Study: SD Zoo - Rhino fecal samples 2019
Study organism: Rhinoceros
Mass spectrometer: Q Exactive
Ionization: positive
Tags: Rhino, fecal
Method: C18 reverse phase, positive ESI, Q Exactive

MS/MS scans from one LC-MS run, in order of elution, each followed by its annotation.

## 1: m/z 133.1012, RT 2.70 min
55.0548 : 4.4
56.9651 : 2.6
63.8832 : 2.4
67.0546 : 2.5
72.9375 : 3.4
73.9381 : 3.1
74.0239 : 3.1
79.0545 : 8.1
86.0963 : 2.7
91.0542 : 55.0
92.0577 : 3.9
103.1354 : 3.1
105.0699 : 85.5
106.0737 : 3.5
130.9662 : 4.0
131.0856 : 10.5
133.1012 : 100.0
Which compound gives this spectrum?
Ion formula C10H13+; adduct and structure open.
Peak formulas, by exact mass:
- 133.1012: C10H13+ precursor
- 105.0699: C8H9+
- 91.0542: C7H7+
- 79.0545: C6H7+
- 55.0548: C4H7+

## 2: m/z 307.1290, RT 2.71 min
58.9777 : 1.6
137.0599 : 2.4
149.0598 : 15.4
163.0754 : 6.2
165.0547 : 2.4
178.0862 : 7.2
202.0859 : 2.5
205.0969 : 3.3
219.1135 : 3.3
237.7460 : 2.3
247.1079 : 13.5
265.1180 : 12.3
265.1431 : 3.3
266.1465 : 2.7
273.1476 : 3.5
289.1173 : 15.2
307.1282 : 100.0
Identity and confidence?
Tentative composition C15H19N2O5+.
Peak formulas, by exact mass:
- 307.1282: C15H19N2O5+ precursor
- 289.1173: C15H17N2O4+
- 265.1180: C13H17N2O4+
- 247.1079: C13H15N2O3+
- 219.1135: C12H15N2O2+
- 205.0969: C11H13N2O2+
- 202.0859: C12H12NO2+
- 178.0862: C10H12NO2+
- 165.0547: C9H9O3+
- 163.0754: C10H11O2+
- 149.0598: C9H9O2+
- 137.0599: C8H9O2+

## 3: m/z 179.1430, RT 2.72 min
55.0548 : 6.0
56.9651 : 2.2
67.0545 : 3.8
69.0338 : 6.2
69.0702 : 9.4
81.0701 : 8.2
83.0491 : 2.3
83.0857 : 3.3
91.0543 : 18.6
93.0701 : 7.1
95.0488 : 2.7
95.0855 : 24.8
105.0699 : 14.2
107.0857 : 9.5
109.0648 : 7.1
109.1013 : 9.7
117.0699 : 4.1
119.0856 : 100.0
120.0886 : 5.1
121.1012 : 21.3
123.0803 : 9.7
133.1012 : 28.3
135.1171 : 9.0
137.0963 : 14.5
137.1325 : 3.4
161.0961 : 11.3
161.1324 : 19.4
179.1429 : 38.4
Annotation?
Ion formula C12H19O+; adduct and structure open.
Peak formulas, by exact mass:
- 179.1429: C12H19O+ precursor
- 161.1324: C12H17+
- 137.0963: C9H13O+
- 135.1171: C10H15+
- 133.1012: C10H13+
- 123.0803: C8H11O+
- 121.1012: C9H13+
- 119.0856: C9H11+
- 117.0699: C9H9+
- 109.1013: C8H13+
- 109.0648: C7H9O+
- 107.0857: C8H11+
- 105.0699: C8H9+
- 95.0855: C7H11+
- 93.0701: C7H9+
- 91.0543: C7H7+
- 81.0701: C6H9+
- 69.0702: C5H9+
- 69.0338: C4H5O+
- 55.0548: C4H7+

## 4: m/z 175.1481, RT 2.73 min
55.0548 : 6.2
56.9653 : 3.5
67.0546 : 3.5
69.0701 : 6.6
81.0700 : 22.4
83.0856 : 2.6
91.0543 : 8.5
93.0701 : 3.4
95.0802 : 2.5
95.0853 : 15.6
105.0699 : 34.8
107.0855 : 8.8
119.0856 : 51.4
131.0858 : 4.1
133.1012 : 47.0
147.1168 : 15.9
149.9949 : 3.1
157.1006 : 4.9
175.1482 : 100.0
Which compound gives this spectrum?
Ion formula C13H19+; adduct and structure open.
Ranked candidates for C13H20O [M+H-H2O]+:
- 12% 2,5,5-trimethyl-1,3,6,7-tetrahydronaphthalen-2-ol, CC1(O)CC=C2C(=CCCC2(C)C)C1
- 3% CC1=CC2=CC(O)CC(C)(C)C2CC1 (in silico)
- 85% none of these
Peak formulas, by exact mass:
- 175.1482: C13H19+ precursor
- 147.1168: C11H15+
- 133.1012: C10H13+
- 131.0858: C10H11+
- 119.0856: C9H11+
- 107.0855: C8H11+
- 105.0699: C8H9+
- 95.0853: C7H11+
- 93.0701: C7H9+
- 91.0543: C7H7+
- 83.0856: C6H11+
- 81.0700: C6H9+
- 69.0701: C5H9+
- 67.0546: C5H7+
- 55.0548: C4H7+

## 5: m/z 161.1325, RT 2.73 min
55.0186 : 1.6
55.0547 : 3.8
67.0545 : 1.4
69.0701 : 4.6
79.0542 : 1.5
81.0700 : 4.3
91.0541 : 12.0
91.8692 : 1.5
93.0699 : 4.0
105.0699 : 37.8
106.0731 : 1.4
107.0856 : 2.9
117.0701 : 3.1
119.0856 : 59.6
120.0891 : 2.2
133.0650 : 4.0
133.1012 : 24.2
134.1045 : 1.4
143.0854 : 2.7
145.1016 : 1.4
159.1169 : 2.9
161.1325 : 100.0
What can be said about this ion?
Ion formula C12H17+; adduct and structure open.
Peak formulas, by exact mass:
- 161.1325: C12H17+ precursor
- 133.1012: C10H13+
- 119.0856: C9H11+
- 117.0701: C9H9+
- 107.0856: C8H11+
- 105.0699: C8H9+
- 93.0699: C7H9+
- 91.0541: C7H7+
- 81.0700: C6H9+
- 69.0701: C5H9+
- 55.0547: C4H7+

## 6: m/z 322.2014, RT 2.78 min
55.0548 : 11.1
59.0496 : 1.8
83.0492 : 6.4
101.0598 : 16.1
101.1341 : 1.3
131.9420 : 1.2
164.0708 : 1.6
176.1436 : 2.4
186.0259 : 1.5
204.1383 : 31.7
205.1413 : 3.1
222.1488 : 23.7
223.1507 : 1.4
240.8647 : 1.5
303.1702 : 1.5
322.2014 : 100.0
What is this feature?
Ion formula C18H28NO4+; adduct and structure open.
Peak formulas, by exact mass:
- 322.2014: C18H28NO4+ precursor
- 222.1488: C13H20NO2+
- 204.1383: C13H18NO+
- 176.1436: C12H18N+
- 164.0708: C9H10NO2+
- 101.0598: C5H9O2+
- 83.0492: C5H7O+
- 59.0496: C3H7O+
- 55.0548: C4H7+

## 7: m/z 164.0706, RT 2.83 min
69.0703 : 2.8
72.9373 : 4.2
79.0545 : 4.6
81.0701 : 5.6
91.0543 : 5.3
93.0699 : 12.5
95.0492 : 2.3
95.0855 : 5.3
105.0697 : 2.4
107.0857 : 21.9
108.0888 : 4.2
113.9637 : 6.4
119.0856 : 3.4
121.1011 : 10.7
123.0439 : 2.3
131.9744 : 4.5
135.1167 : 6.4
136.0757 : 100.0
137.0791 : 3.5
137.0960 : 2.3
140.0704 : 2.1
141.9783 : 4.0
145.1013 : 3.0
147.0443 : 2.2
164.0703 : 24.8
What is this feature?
Ion formula C9H10NO2+; adduct and structure open.
Ranked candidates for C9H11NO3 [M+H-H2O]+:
- 15% Tyrosine, NC(Cc1ccc(O)cc1)C(=O)O
- 5% 2-(2-imino-6-oxocyclohexylidene)propanoic acid, CC(C(=O)O)=C1C(=N)CCCC1=O
- 4% CC(=O)c1c(CO)cnc(C)c1O
- 3% 3-Hydroxyphenylalanine, NC(Cc1cccc(O)c1)C(=O)O
- 73% none of these
Peak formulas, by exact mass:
- 164.0703: C9H10NO2+ precursor
- 136.0757: C8H10NO+
- 93.0699: C7H9+
- 91.0543: C7H7+
- 81.0701: C6H9+
- 79.0545: C6H7+

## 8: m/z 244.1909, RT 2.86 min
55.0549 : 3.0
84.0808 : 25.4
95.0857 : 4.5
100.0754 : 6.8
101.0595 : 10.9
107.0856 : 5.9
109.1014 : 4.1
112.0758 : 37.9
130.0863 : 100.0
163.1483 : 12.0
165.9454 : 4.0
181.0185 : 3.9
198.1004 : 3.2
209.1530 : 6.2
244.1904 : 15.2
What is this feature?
Likely formula C13H25NO3 ([M+H]+, ion C13H26NO3+).
Peak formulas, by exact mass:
- 244.1904: C13H26NO3+ precursor
- 209.1530: C13H21O2+
- 163.1483: C12H19+
- 130.0863: C6H12NO2+
- 112.0758: C6H10NO+
- 109.1014: C8H13+
- 107.0856: C8H11+
- 101.0595: C5H9O2+
- 100.0754: C5H10NO+
- 95.0857: C7H11+
- 84.0808: C5H10N+

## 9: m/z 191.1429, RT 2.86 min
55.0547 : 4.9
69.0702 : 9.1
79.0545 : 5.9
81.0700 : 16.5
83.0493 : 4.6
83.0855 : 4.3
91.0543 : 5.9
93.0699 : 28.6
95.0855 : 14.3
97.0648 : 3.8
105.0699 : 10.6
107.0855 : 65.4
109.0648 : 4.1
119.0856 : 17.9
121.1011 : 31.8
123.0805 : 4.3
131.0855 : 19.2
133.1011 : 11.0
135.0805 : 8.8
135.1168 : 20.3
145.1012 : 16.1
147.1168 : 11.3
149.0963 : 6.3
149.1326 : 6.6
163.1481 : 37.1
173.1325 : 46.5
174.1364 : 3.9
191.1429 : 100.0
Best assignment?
Ion formula C13H19O+; adduct and structure open.
Peak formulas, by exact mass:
- 191.1429: C13H19O+ precursor
- 173.1325: C13H17+
- 163.1481: C12H19+
- 149.1326: C11H17+
- 149.0963: C10H13O+
- 147.1168: C11H15+
- 145.1012: C11H13+
- 135.1168: C10H15+
- 135.0805: C9H11O+
- 133.1011: C10H13+
- 131.0855: C10H11+
- 123.0805: C8H11O+
- 121.1011: C9H13+
- 119.0856: C9H11+
- 109.0648: C7H9O+
- 107.0855: C8H11+
- 105.0699: C8H9+
- 97.0648: C6H9O+
- 95.0855: C7H11+
- 93.0699: C7H9+
- 91.0543: C7H7+
- 83.0855: C6H11+
- 83.0493: C5H7O+
- 81.0700: C6H9+
- 79.0545: C6H7+
- 69.0702: C5H9+
- 55.0547: C4H7+

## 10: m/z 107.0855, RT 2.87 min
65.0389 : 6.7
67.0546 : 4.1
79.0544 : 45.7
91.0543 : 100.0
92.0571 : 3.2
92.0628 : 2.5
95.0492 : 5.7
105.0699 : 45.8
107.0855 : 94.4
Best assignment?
Ion formula C8H11+; adduct and structure open.
Peak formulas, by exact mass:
- 107.0855: C8H11+ precursor
- 91.0543: C7H7+
- 79.0544: C6H7+
- 67.0546: C5H7+
- 65.0389: C5H5+

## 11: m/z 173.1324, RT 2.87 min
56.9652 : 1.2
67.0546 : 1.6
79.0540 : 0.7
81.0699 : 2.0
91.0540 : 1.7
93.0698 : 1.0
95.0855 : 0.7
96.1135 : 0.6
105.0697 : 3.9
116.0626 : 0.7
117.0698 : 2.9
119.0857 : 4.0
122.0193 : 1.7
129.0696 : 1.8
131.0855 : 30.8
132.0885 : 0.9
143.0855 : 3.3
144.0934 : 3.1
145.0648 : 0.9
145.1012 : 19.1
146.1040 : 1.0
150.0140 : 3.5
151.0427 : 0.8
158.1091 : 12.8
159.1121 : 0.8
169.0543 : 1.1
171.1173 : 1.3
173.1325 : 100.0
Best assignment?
Ion formula C13H17+; adduct and structure open. Co-elutes with 9, which gives this ion as a fragment: possibly formed in the source.
Peak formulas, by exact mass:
- 173.1325: C13H17+ precursor
- 158.1091: C12H14+•
- 145.1012: C11H13+
- 144.0934: C11H12+•
- 143.0855: C11H11+
- 131.0855: C10H11+
- 129.0696: C10H9+
- 119.0857: C9H11+
- 117.0698: C9H9+
- 105.0697: C8H9+
- 91.0540: C7H7+
- 81.0699: C6H9+
- 67.0546: C5H7+

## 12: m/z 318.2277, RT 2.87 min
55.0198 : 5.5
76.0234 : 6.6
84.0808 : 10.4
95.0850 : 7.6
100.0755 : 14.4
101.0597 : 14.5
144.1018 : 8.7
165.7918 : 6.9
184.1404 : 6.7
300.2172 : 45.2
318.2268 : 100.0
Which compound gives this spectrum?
Likely formula C16H31NO5 ([M+H]+, ion C16H32NO5+).
Peak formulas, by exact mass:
- 318.2268: C16H32NO5+ precursor
- 300.2172: C16H30NO4+
- 144.1018: C7H14NO2+
- 101.0597: C5H9O2+
- 100.0755: C5H10NO+
- 95.0850: C7H11+
- 84.0808: C5H10N+

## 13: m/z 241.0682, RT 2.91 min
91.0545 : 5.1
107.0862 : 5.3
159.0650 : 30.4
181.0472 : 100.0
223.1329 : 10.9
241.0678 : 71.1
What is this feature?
triacetin, CC(=O)OCC(COC(C)=O)OC(C)=O; C9H14O6, [M+Na]+. No standard was run.
Ranked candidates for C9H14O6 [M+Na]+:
- 92% triacetin, CC(=O)OCC(COC(C)=O)OC(C)=O
- 8% none of these
Peak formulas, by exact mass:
- 241.0678: C9H14NaO6+ precursor
- 181.0472: C7H10NaO4+
- 159.0650: C7H11O4+
- 91.0545: C7H7+

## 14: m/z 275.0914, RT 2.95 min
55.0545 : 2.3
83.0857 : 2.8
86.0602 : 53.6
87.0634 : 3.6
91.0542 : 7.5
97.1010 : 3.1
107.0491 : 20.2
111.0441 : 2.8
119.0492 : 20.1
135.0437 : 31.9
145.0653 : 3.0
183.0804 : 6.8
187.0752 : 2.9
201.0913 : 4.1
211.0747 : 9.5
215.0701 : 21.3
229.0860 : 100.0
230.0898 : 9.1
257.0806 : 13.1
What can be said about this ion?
Likely formula C15H14O5 ([M+H]+, ion C15H15O5+). Class: Stilbenes.
Peak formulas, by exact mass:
- 257.0806: C15H13O4+
- 229.0860: C14H13O3+
- 215.0701: C13H11O3+
- 211.0747: C14H11O2+
- 201.0913: C13H13O2+
- 183.0804: C13H11O+
- 135.0437: C8H7O2+
- 119.0492: C8H7O+
- 107.0491: C7H7O+
- 91.0542: C7H7+

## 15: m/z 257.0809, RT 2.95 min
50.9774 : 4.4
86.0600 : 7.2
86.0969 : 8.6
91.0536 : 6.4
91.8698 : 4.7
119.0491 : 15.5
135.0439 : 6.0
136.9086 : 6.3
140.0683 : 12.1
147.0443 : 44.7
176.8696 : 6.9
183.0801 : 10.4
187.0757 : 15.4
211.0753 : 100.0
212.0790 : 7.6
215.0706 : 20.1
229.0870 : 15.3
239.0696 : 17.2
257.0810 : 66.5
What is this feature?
Ion formula C15H13O4+; adduct and structure open.
Peak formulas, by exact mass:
- 257.0810: C15H13O4+ precursor
- 239.0696: C15H11O3+
- 215.0706: C13H11O3+
- 211.0753: C14H11O2+
- 187.0757: C12H11O2+
- 183.0801: C13H11O+
- 147.0443: C9H7O2+
- 135.0439: C8H7O2+
- 119.0491: C8H7O+
- 91.0536: C7H7+

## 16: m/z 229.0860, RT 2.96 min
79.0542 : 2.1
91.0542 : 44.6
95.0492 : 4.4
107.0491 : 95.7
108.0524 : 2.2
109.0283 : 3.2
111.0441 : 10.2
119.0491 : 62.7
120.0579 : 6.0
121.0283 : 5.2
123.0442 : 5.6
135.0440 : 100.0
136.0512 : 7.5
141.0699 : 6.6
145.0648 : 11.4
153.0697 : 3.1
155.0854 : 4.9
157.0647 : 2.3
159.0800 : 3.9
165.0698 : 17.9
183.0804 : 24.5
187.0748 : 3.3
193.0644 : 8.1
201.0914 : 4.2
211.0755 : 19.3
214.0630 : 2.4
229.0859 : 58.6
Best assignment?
Ion formula C14H13O3+; adduct and structure open. Class: Stilbenes.
Peak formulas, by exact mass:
- 229.0859: C14H13O3+ precursor
- 211.0755: C14H11O2+
- 201.0914: C13H13O2+
- 193.0644: C14H9O+
- 183.0804: C13H11O+
- 165.0698: C13H9+
- 155.0854: C12H11+
- 145.0648: C10H9O+
- 141.0699: C11H9+
- 135.0440: C8H7O2+
- 123.0442: C7H7O2+
- 121.0283: C7H5O2+
- 119.0491: C8H7O+
- 111.0441: C6H7O2+
- 107.0491: C7H7O+
- 95.0492: C6H7O+
- 91.0542: C7H7+

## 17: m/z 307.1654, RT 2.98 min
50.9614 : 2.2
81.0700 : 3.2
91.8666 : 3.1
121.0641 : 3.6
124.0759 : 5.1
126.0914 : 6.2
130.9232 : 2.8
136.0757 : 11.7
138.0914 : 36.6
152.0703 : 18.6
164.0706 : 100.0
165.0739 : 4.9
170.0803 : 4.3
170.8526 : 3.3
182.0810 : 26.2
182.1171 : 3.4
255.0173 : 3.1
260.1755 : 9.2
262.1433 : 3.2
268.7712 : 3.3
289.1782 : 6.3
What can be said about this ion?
Ion formula C16H23N2O4+; adduct and structure open.
Peak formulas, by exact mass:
- 182.0810: C9H12NO3+
- 170.0803: C8H12NO3+
- 164.0706: C9H10NO2+
- 152.0703: C8H10NO2+
- 138.0914: C8H12NO+
- 136.0757: C8H10NO+
- 126.0914: C7H12NO+
- 124.0759: C7H10NO+

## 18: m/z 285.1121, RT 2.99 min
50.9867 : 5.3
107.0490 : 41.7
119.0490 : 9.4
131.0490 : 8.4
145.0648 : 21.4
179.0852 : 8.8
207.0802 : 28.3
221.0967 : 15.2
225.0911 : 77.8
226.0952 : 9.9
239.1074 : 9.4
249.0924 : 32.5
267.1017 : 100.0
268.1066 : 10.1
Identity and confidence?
Likely formula C17H16O4 ([M+H]+, ion C17H17O4+).
Peak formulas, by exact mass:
- 267.1017: C17H15O3+
- 239.1074: C16H15O2+
- 225.0911: C15H13O2+
- 221.0967: C16H13O+
- 207.0802: C15H11O+
- 179.0852: C14H11+
- 145.0648: C10H9O+
- 131.0490: C9H7O+
- 119.0490: C8H7O+
- 107.0490: C7H7O+

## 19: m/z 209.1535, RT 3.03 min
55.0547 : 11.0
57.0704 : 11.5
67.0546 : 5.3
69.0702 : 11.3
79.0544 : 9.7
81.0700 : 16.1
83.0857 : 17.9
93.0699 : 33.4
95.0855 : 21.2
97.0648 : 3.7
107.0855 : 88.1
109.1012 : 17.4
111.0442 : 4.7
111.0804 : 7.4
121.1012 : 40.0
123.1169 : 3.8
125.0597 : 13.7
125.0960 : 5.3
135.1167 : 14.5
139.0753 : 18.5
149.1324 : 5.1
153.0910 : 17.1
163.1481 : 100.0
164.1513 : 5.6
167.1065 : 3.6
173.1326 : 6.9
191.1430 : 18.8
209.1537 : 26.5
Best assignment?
Ion formula C13H21O2+; adduct and structure open.
Peak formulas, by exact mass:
- 209.1537: C13H21O2+ precursor
- 191.1430: C13H19O+
- 173.1326: C13H17+
- 163.1481: C12H19+
- 153.0910: C9H13O2+
- 149.1324: C11H17+
- 139.0753: C8H11O2+
- 135.1167: C10H15+
- 125.0960: C8H13O+
- 125.0597: C7H9O2+
- 121.1012: C9H13+
- 111.0804: C7H11O+
- 111.0442: C6H7O2+
- 109.1012: C8H13+
- 107.0855: C8H11+
- 95.0855: C7H11+
- 93.0699: C7H9+
- 83.0857: C6H11+
- 81.0700: C6H9+
- 79.0544: C6H7+
- 69.0702: C5H9+
- 67.0546: C5H7+
- 57.0704: C4H9+
- 55.0547: C4H7+

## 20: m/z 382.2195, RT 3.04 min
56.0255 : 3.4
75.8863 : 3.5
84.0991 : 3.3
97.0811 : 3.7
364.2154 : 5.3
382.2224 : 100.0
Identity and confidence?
Unassigned.

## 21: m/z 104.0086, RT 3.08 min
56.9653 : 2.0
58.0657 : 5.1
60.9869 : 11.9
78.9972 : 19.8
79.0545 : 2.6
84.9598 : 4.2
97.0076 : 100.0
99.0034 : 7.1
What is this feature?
Unassigned.

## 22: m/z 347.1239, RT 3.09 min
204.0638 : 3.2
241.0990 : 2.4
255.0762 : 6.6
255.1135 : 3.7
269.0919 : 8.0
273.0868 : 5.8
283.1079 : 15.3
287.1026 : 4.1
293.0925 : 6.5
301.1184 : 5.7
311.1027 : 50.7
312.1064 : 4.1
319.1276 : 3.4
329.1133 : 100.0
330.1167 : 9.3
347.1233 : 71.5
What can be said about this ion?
Likely formula C17H18N2O6 ([M+H]+, ion C17H19N2O6+).
Ranked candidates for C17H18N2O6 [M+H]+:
- 21% O=Cc1cc(CCC(=O)O)c(Cc2[nH]c(C=O)cc2CCC(=O)O)[nH]1
- 79% none of these
Peak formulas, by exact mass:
- 347.1233: C17H19N2O6+ precursor
- 329.1133: C17H17N2O5+
- 311.1027: C17H15N2O4+
- 301.1184: C16H17N2O4+
- 293.0925: C17H13N2O3+
- 287.1026: C15H15N2O4+
- 283.1079: C16H15N2O3+
- 273.0868: C14H13N2O4+
- 269.0919: C15H13N2O3+
- 255.0762: C14H11N2O3+
